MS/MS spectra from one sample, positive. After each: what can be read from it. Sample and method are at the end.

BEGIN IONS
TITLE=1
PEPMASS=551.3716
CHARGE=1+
107.0852 6 C8H11+
133.1010 6 C10H13+
135.1166 17 C10H15+
217.0854 6 C13H13O3+
221.0806 8 C12H13O4+
233.0804 13 C13H13O4+
275.1273 20 C16H19O4+
277.1432 26 C16H21O4+
289.1430 12 C17H21O4+
291.1581 7 C17H23O4+
293.1379 100 C16H21O5+
301.1431 7 C18H21O4+
329.1733 7 C20H25O4+
339.1946 17 C22H27O3+
341.1737 17 C21H25O4+
343.1896 17 C21H27O4+
347.1841 8 C20H27O5+
357.2051 26 C22H29O4+
359.1844 40 C21H27O5+
395.2572 11 C26H35O3+
397.2370 22 C25H33O4+
409.2360 18 C26H33O4+
415.2471 19 C25H35O5+
427.2467 27 C26H35O5+
465.2990 11 C30H41O4+
483.3091 27 C30H43O5+
533.3613 7 C35H49O4+
551.3651 17
END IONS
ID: Ion formula probably C35H51O5+. Likely class: Prenol lipids. Eluted at 608 s.

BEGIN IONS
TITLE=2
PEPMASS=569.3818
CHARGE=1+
109.1010 11 C8H13+
135.1165 10 C10H15+
151.1115 13 C10H15O+
219.1007 11 C13H15O3+
221.0804 17 C12H13O4+
261.1118 14 C15H17O4+
273.1121 9 C16H17O4+
275.1273 19 C16H19O4+
275.1620 11
277.1427 100 C16H21O4+
289.1432 19 C17H21O4+
293.1377 36 C16H21O5+
301.1426 13 C18H21O4+
329.1738 28 C20H25O4+
339.1944 13 C22H27O3+
341.1741 23 C21H25O4+
345.2055 15 C21H29O4+
347.1844 34 C20H27O5+
357.2051 42 C22H29O4+
359.1843 91 C21H27O5+
365.1949 62 C20H29O6+
375.2155 12 C22H31O5+
377.1949 40 C21H29O6+
409.2364 16 C26H33O4+
415.2467 21 C25H35O5+
427.2466 29 C26H35O5+
445.2565 13 C26H37O6+
483.3098 22 C30H43O5+
END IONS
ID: C35H53O6+; most likely C35H52O6 as [M+H]+. No structure assigned. Eluted at 610 s.

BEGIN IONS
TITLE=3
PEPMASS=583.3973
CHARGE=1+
109.1007 8 C8H13+
133.1009 9 C10H13+
135.1165 11 C10H15+
219.1008 14 C13H15O3+
223.0959 8 C12H15O4+
235.0957 23 C13H15O4+
259.1314 8 C16H19O3+
277.1427 8 C16H21O4+
283.1326 11 C18H19O3+
287.1268 8 C17H19O4+
289.1424 27 C17H21O4+
291.1583 41 C17H23O4+
301.1430 22 C18H21O4+
307.1534 17 C17H23O5+
339.1938 10 C22H27O3+
343.1899 22 C21H27O4+
345.2053 10 C21H29O4+
355.1898 26 C22H27O4+
357.2048 35 C22H29O4+
361.2001 31 C21H29O5+
373.2000 72 C22H29O5+
375.2151 19 C22H31O5+
379.2102 33 C21H31O6+
391.2104 100 C22H31O6+
423.2526 10 C27H35O4+
429.2619 9 C26H37O5+
441.2620 16 C27H37O5+
459.2737 10 C27H39O6+
END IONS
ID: C36H55O6+; most likely C36H54O6 as [M+H]+. No structure assigned. Eluted at 609 s.

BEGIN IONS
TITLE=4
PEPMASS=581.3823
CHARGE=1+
135.1165 19 C10H15+
203.1790 15 C15H23+
275.1273 19 C16H19O4+
289.1428 24 C17H21O4+
291.1585 17 C17H23O4+
293.1381 15 C16H21O5+
307.1532 32 C17H23O5+
341.1748 19 C21H25O4+
343.1897 16 C21H27O4+
355.1898 27 C22H27O4+
359.1848 31 C21H27O5+
361.1995 19 C21H29O5+
373.1998 26 C22H29O5+
377.1950 81 C21H29O6+
389.2207 28
411.2523 18 C26H35O4+
427.2468 26 C26H35O5+
445.2563 14 C26H37O6+
457.2577 16 C27H37O6+
479.3151 13 C31H43O4+
495.3102 18 C31H43O5+
497.3265 19 C31H45O5+
509.3247 14 C32H45O5+
513.3197 26 C31H45O6+
521.2816 24
525.3204 18 C32H45O6+
563.3730 24 C36H51O5+
581.3834 100 precursor
END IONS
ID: Ion formula probably C36H53O6+. Eluted at 613 s.

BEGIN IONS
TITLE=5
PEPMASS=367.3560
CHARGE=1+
93.0687 16 C7H9+
95.0850 95 C7H11+
97.0644 16 C6H9O+
97.1007 78 C7H13+
107.0851 37 C8H11+
109.1007 100 C8H13+
111.0801 18 C7H11O+
111.1163 46 C8H15+
121.1006 63 C9H13+
123.1164 59 C9H15+
125.0957 22 C8H13O+
125.1315 16 C9H17+
135.1164 71 C10H15+
137.1322 39 C10H17+
139.1113 22 C9H15O+
149.1321 51 C11H17+
151.1476 22 C11H19+
153.1268 29 C10H17O+
163.1473 50 C12H19+
165.1643 16 C12H21+
167.1420 13 C11H19O+
177.1633 26 C13H21+
191.1796 27 C14H23+
205.1958 20
219.2102 14
331.3338 26 C24H43+
349.2143 24
349.3445 21 C24H45O+
END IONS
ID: C24H47O2+; most likely C24H46O2 as [M+H]+. No structure assigned. Eluted at 615 s.

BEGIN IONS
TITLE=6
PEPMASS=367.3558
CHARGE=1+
95.0850 85 C7H11+
97.1006 92 C7H13+
107.0849 25 C8H11+
109.1007 89 C8H13+
111.1163 65 C8H15+
121.1007 57 C9H13+
123.1164 63 C9H15+
125.0955 30 C8H13O+
125.1320 26 C9H17+
135.1165 74 C10H15+
137.1323 45 C10H17+
139.1112 43 C9H15O+
149.1319 68 C11H17+
151.1476 23 C11H19+
153.1270 43 C10H17O+
163.1477 59 C12H19+
167.1425 32 C11H19O+
177.1633 36 C13H21+
181.1581 29 C12H21O+
191.1787 39 C14H23+
195.1739 19 C13H23O+
205.1948 28
219.2095 22
233.2255 18
331.3345 100 C24H43+
349.2142 22
349.3451 39 C24H45O+
367.3597 23 precursor
END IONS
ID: C24H47O2+; most likely C24H46O2 as [M+H]+. No structure assigned. Eluted at 605 s.

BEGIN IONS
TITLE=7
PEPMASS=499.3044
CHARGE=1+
95.0850 15 C7H11+
107.0851 16 C8H11+
109.1008 14 C8H13+
133.1007 14 C10H13+
135.1166 100 C10H15+
147.0801 36 C10H11O+
188.0705 17
217.0855 17 C13H13O3+
219.1012 16 C13H15O3+
221.0807 19 C12H13O4+
239.0910 14 C12H15O5+
261.1478 35 C16H21O3+
273.1479 46 C17H21O3+
277.1425 41 C16H21O4+
289.1426 20 C17H21O4+
307.1529 35 C17H23O5+
325.1790 16 C21H25O3+
329.2106 22 C21H29O3+
343.1903 15 C21H27O4+
363.2164 25 C21H31O5+
375.2153 83 C22H31O5+
411.2526 19 C26H35O4+
413.2332 15
429.2628 33 C26H37O5+
431.2777 28 C26H39O5+
443.2401 16 C26H35O6+
481.2891 29
499.3014 54 precursor
END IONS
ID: The ion is C30H43O6+. Eluted at 600 s.

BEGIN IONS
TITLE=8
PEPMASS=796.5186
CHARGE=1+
107.0851 5 C8H11+
121.1009 4 C9H13+
125.0957 15 C8H13O+
143.0700 16 C7H11O3+
163.1114 4 C11H15O+
167.1063 26 C10H15O2+
181.1219 94 C11H17O2+
185.1168 31 C10H17O3+
199.1324 100 C11H19O3+
365.2314 5 C21H33O5+
383.2419 17 C21H35O6+
397.2576 4 C22H37O6+
796.5159 17 precursor
END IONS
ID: Neutral formula C43H70O12 ([M+NH4]+); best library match Trinactin, SMILES CCC1CC2CCC(O2)C(C)C(=O)OC(CC)CC2CCC(O2)C(C)C(=O)OC(CC)CC2CCC(O2)C(C)C(=O)OC(C)CC2CCC(O2)C(C)C(=O)O1. Eluted at 610 s.

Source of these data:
Source given for the study: soil microbial community
Acquired on: LTQ Orbitrap Velos Pro
Sample metadata: treatment: dry soil, no rewetting; time: 0 min after wet-up; method: LC-MS/MS positive mode, reversed-phase lipidomics; material: arid grassland soil
Study: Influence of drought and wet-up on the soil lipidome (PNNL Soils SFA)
